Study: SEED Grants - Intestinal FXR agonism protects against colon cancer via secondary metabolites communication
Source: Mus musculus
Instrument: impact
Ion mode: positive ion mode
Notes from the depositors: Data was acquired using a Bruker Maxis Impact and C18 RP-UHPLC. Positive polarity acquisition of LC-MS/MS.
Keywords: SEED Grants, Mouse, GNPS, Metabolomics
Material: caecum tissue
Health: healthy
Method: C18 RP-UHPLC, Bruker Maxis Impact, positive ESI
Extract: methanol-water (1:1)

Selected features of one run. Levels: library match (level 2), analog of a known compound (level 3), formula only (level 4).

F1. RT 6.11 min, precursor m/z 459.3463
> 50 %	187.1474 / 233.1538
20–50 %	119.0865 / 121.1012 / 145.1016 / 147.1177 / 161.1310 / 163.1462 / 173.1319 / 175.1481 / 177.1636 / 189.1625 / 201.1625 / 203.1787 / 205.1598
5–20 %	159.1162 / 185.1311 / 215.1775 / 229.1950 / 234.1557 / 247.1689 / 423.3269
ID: Likely formula C29H46O4 ([M+H]+, ion C29H47O4+). Class: Prenol lipids.
Peak assignments: 121.1012 C9H13+; 145.1016 C11H13+; 147.1177 C11H15+; 159.1162 C12H15+; 173.1319 C13H17+; 175.1481 C13H19+; 177.1636 C13H21+; 187.1474 C14H19+; 189.1625 C14H21+; 201.1625 C15H21+; 203.1787 C15H23+; 205.1598 C14H21O+; 229.1950 C17H25+; 233.1538 C15H21O2+; 247.1689 C16H23O2+; 423.3269 C29H43O2+ loss of 2 H2O

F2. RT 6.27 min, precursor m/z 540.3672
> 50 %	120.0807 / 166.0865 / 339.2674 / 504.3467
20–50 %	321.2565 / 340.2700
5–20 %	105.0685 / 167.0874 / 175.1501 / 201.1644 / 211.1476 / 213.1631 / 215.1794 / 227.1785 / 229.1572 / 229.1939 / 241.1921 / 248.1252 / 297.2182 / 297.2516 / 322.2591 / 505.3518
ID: C33H49NO5, seen as [M+H]+. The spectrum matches Phe-DCA, C12CCC3C(CC(O)C4(C)C(C(C)CCC(=O)NC(Cc5ccccc5)C(=O)O)CCC34)C1(C)CCC(O)C2 (MSI level 2). Alternative with the same formula: Phenylalanine conjugated chenodeoxycholic acid (CC(CCC(=O)NC(Cc1ccccc1)C(=O)O)C1CCC2C3C(O)CC4CC(O)CCC4(C)C3CCC12C).
Peak assignments: 120.0807 C8H10N+; 166.0865 C9H12NO2+; 201.1644 C15H21+; 211.1476 C16H19+; 213.1631 C16H21+; 215.1794 C16H23+; 227.1785 C17H23+; 229.1572 C16H21O+; 229.1939 C17H25+; 321.2565 C24H33+; 339.2674 C24H35O+; 504.3467 C33H46NO3+ loss of 2 H2O

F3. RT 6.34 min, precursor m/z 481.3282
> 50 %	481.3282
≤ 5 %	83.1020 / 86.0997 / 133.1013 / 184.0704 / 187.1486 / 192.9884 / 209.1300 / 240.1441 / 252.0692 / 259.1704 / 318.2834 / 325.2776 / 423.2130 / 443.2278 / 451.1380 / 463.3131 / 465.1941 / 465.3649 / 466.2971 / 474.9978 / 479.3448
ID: No confident match or formula.

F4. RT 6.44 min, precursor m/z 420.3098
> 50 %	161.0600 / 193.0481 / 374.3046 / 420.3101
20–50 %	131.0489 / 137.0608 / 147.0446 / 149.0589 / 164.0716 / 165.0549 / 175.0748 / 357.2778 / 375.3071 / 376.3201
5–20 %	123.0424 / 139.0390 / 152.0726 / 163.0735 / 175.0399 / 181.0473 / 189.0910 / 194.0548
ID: Likely formula C25H41NO4 ([M+H]+, ion C25H42NO4+).
Candidates for C25H41NO4 [M+H]+, with the chance of each: 16% CCCCCCCCCCCCCCCC1NC(C(=O)O)Cc2cc(O)c(O)cc21 (in silico); 84% other
Peak assignments: 131.0489 C9H7O+; 139.0390 C7H7O3+; 147.0446 C9H7O2+; 149.0589 C9H9O2+; 161.0600 C10H9O2+; 165.0549 C9H9O3+; 175.0399 C10H7O3+; 175.0748 C11H11O2+; 189.0910 C12H13O2+; 357.2778 C24H37O2+ loss of CH5NO2; 374.3046 C24H40NO2+ loss of CH2O2; 376.3201 C24H42NO2+ loss of CO2; 420.3101 precursor

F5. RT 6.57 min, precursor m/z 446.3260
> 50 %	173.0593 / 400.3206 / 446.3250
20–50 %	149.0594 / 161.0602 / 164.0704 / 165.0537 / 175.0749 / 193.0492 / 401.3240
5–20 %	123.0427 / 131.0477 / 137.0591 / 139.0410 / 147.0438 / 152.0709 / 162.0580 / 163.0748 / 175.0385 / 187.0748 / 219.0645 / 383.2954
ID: Ion formula C27H44NO4+; adduct and structure open.
Peak assignments: 137.0591 C8H9O2+; 147.0438 C9H7O2+; 149.0594 C9H9O2+; 152.0709 C8H10NO2+; 161.0602 C10H9O2+; 163.0748 C10H11O2+; 164.0704 C9H10NO2+; 165.0537 C9H9O3+; 173.0593 C11H9O2+; 175.0385 C10H7O3+; 175.0749 C11H11O2+; 187.0748 C12H11O2+; 193.0492 C10H9O4+; 219.0645 C12H11O4+; 383.2954 C26H39O2+ loss of CH5NO2; 400.3206 C26H42NO2+ loss of CH2O2; 446.3250 precursor

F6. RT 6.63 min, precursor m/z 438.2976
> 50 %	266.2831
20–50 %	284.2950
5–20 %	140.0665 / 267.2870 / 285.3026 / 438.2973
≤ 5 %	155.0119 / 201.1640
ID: Tentative: LPE O-16:1 (C21H44NO6P, [M+H]+). Belongs to ether lysophosphatidylethanolamine.
Peak assignments: 266.2831 C18H36N+ loss of C3H9O6P; 284.2950 C18H38NO+ loss of C3H7O5P; 438.2973 precursor

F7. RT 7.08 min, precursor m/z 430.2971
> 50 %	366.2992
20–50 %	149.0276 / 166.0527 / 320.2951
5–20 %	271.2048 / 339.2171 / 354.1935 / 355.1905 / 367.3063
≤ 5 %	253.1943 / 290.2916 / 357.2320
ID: Likely formula C23H43NO4S ([M+H]+, ion C23H44NO4S+). Class: Carboxylic acids and derivatives.
Peak assignments: 149.0276 C5H9O3S+; 166.0527 C5H12NO3S+; 320.2951 C21H38NO+ loss of C2H6O3S; 366.2992 C22H40NO3+ loss of CH4OS

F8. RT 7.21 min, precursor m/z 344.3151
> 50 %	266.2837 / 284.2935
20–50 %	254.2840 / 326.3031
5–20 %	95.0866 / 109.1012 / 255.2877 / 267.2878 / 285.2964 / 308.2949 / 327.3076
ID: Lipid Cer 20:0;O2 (C20H41NO3, [M+H]+); chains and positions are not fixed.
Peak assignments: 109.1012 C8H13+; 254.2840 C17H36N+ loss of C3H6O3; 266.2837 C18H36N+ loss of C2H6O3; 284.2935 C18H38NO+ loss of C2H4O2; 308.2949 C20H38NO+ loss of 2 H2O

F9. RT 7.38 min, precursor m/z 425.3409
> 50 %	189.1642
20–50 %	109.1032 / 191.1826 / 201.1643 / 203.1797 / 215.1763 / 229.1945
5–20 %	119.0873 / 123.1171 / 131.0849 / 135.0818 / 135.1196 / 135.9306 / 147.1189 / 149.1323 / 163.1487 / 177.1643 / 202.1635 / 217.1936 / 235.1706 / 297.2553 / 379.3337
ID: Ion formula C29H45O2+; adduct and structure open.
Peak assignments: 123.1171 C9H15+; 131.0849 C10H11+; 149.1323 C11H17+; 163.1487 C12H19+; 177.1643 C13H21+; 189.1642 C14H21+; 201.1643 C15H21+; 203.1797 C15H23+; 217.1936 C16H25+; 229.1945 C17H25+ loss of C12H20O2; 235.1706 C15H23O2+ loss of C14H22; 379.3337 C28H43+ loss of CH2O2

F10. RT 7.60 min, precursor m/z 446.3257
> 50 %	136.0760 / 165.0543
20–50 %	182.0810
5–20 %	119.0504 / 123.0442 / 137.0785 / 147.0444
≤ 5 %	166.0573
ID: Ion formula C27H44NO4+; adduct and structure open. Class: Carboxylic acids and derivatives.
Peak assignments: 123.0442 C7H7O2+; 136.0760 C8H10NO+; 147.0444 C9H7O2+; 165.0543 C9H9O3+; 182.0810 C9H12NO3+

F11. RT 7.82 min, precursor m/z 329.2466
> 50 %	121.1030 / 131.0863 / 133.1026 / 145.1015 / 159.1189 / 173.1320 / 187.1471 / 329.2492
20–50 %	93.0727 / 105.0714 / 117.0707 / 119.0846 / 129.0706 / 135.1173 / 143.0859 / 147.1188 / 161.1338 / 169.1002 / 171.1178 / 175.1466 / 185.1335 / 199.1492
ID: Ion formula C22H33O2+; adduct and structure open.
Peak assignments: 117.0707 C9H9+; 119.0846 C9H11+; 129.0706 C10H9+; 131.0863 C10H11+ loss of C12H22O2; 135.1173 C10H15+ loss of C12H18O2; 143.0859 C11H11+ loss of C11H22O2; 145.1015 C11H13+ loss of C11H20O2; 169.1002 C13H13+ loss of C9H20O2; 171.1178 C13H15+ loss of C9H18O2; 173.1320 C13H17+ loss of C9H16O2; 185.1335 C14H17+ loss of C8H16O2; 187.1471 C14H19+ loss of C8H14O2; 199.1492 C15H19+ loss of C7H14O2; 329.2492 precursor

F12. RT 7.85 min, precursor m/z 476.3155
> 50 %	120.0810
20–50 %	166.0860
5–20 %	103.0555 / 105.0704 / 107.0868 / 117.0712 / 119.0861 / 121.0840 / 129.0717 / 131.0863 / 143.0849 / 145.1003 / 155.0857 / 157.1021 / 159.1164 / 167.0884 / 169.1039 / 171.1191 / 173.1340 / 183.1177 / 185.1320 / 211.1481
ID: Lipid FA 22:6 amide of phenylalanine (C31H41NO3, [M+H]+), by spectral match. Class: N-acyl amide.
Peak assignments: 105.0704 C8H9+; 119.0861 C9H11+; 120.0810 C8H10N+; 131.0863 C10H11+; 143.0849 C11H11+; 145.1003 C11H13+; 155.0857 C12H11+; 159.1164 C12H15+; 166.0860 C9H12NO2+; 183.1177 C14H15+; 185.1320 C14H17+; 211.1481 C16H19+

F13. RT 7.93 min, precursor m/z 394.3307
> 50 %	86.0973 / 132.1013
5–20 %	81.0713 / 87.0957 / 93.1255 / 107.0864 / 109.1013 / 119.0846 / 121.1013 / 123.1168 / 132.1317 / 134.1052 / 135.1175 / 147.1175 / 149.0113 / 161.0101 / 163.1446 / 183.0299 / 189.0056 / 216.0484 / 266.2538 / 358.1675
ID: C24H43NO3, [M+H]+: FA 18:2 amide of leucine or an isomer (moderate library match). Class: N-acyl amide.
Peak assignments: 86.0973 C5H12N+; 107.0864 C8H11+; 109.1013 C8H13+; 119.0846 C9H11+; 121.1013 C9H13+; 123.1168 C9H15+; 132.1013 C6H14NO2+; 135.1175 C10H15+; 147.1175 C11H15+

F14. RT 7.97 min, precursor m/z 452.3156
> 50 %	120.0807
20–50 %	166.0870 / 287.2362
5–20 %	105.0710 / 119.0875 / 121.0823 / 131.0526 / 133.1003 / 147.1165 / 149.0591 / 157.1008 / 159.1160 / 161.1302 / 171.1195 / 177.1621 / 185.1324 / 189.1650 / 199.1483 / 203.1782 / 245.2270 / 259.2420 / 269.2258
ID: Tentative: FA 20:4 amide of phenylalanine (C29H41NO3, [M+H]+). (N-acyl amide).
Peak assignments: 120.0807 C8H10N+; 133.1003 C10H13+; 147.1165 C11H15+; 149.0591 C9H9O2+; 157.1008 C12H13+; 159.1160 C12H15+; 166.0870 C9H12NO2+; 185.1324 C14H17+; 199.1483 C15H19+; 203.1782 C15H23+; 245.2270 C18H29+; 259.2420 C19H31+ loss of C10H11NO3; 269.2258 C20H29+ loss of C9H13NO3; 287.2362 C20H31O+ loss of C9H11NO2

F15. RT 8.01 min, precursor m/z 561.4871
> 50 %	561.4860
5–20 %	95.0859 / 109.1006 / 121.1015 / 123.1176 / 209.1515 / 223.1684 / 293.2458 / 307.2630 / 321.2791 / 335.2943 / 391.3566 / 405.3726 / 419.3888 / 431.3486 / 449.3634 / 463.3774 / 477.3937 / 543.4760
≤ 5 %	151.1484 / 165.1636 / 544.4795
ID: Ion formula C36H65O4+; adduct and structure open. Class: Fatty Acyls.
Peak assignments: 95.0859 C7H11+; 109.1006 C8H13+; 121.1015 C9H13+; 123.1176 C9H15+; 151.1484 C11H19+; 165.1636 C12H21+; 223.1684 C14H23O2+; 293.2458 C19H33O2+; 307.2630 C20H35O2+; 321.2791 C21H37O2+; 335.2943 C22H39O2+; 391.3566 C26H47O2+ loss of C10H18O2; 405.3726 C27H49O2+ loss of C9H16O2; 419.3888 C28H51O2+ loss of C8H14O2; 449.3634 C28H49O4+ loss of C8H16; 463.3774 C29H51O4+ loss of C7H14; 477.3937 C30H53O4+ loss of C6H12; 543.4760 C36H63O3+ loss of H2O; 561.4860 precursor

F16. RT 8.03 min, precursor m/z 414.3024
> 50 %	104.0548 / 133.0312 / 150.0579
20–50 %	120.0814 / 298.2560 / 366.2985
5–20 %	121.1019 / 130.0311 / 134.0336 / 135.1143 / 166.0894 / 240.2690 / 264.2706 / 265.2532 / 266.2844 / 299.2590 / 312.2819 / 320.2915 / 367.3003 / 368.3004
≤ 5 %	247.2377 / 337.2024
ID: Likely formula C23H43NO3S ([M+H]+, ion C23H44NO3S+). Class: Carboxylic acids and derivatives.
Peak assignments: 120.0814 C8H10N+; 121.1019 C9H13+; 130.0311 C5H8NOS+; 133.0312 C5H9O2S+; 150.0579 C5H12NO2S+; 166.0894 C6H16NO2S+; 240.2690 C16H34N+ loss of C7H10O3S; 265.2532 C18H33O+ loss of C5H11NO2S; 266.2844 C18H36N+ loss of C5H8O3S; 298.2560 C18H36NS+ loss of C5H8O3; 366.2985 C22H40NO3+ loss of CH4S

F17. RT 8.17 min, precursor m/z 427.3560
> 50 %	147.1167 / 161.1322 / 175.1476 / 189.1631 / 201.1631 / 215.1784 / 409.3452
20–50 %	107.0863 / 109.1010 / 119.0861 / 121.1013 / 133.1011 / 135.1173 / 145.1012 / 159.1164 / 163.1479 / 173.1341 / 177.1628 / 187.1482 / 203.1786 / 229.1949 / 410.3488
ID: Ion formula C29H47O2+; adduct and structure open.
Peak assignments: 107.0863 C8H11+; 109.1010 C8H13+; 119.0861 C9H11+; 121.1013 C9H13+; 133.1011 C10H13+; 135.1173 C10H15+; 145.1012 C11H13+; 147.1167 C11H15+; 159.1164 C12H15+; 161.1322 C12H17+; 163.1479 C12H19+; 175.1476 C13H19+; 177.1628 C13H21+; 187.1482 C14H19+; 189.1631 C14H21+; 201.1631 C15H21+; 203.1786 C15H23+; 215.1784 C16H23+; 229.1949 C17H25+ loss of C12H22O2; 409.3452 C29H45O+ loss of H2O

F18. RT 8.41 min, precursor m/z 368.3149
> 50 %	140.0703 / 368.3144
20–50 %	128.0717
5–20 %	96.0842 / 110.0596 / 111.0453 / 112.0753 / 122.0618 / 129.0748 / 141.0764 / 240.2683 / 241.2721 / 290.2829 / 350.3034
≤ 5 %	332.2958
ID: Ion formula C22H42NO3+; adduct and structure open.
Peak assignments: 110.0596 C6H8NO+; 112.0753 C6H10NO+; 140.0703 C7H10NO2+; 240.2683 C16H34N+ loss of C6H8O3; 290.2829 C20H36N+ loss of C2H6O3; 332.2958 C22H38NO+ loss of 2 H2O; 350.3034 C22H40NO2+ loss of H2O; 368.3144 precursor

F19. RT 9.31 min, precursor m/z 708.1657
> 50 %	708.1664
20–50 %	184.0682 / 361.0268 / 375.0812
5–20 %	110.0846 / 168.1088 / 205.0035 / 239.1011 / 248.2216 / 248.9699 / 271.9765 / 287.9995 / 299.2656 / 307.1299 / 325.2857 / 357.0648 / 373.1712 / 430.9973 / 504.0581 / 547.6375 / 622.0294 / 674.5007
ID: No confident match or formula.

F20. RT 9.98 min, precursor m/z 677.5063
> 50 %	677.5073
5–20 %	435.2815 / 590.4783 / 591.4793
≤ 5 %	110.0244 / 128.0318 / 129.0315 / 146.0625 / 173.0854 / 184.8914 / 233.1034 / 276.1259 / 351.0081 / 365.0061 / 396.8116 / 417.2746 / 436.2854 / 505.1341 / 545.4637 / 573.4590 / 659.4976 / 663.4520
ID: Likely formula C37H70N2O7 ([M+Na]+, ion C37H70N2NaO7+). Class: Carboxylic acids and derivatives.
Candidates for C37H70N2O7 [M+Na]+, with the chance of each: 48% CC(C)CCCCCCCCCCCC(=O)OC(CCCCCCCCCCCC(C)C)CC(=O)NCC(=O)NC(CO)C(=O)O; 7% NAGlySer 15:0/17:0, CCCCCCCCCCCCCCC(=O)OC(CCCCCCCC)CCCCCCCC(=O)NCC(=O)NC(CO)C(=O)O; 5% CCCC(C)CCCCCCCCCC(CC(=O)NCC(=O)NC(CO)C(=O)O)OC(=O)CCCCCCCCCCCC(C)C; 40% other
Peak assignments: 110.0244 C5H4NO2+; 128.0318 C3H7NNaO3+; 129.0315 C7H6NaO+; 417.2746 C22H38N2NaO4+; 435.2815 C22H40N2NaO5+; 545.4637 C32H62N2NaO3+ loss of C5H8O4; 659.4976 C37H68N2NaO6+ loss of H2O; 677.5073 precursor

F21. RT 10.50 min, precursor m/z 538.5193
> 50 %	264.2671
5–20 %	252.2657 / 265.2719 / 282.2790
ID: Level 3: Cer 18:1;O2/16:0 | C34H67NO3 | [M+H]+.
Peak assignments: 264.2671 C18H34N+; 282.2790 C18H36NO+
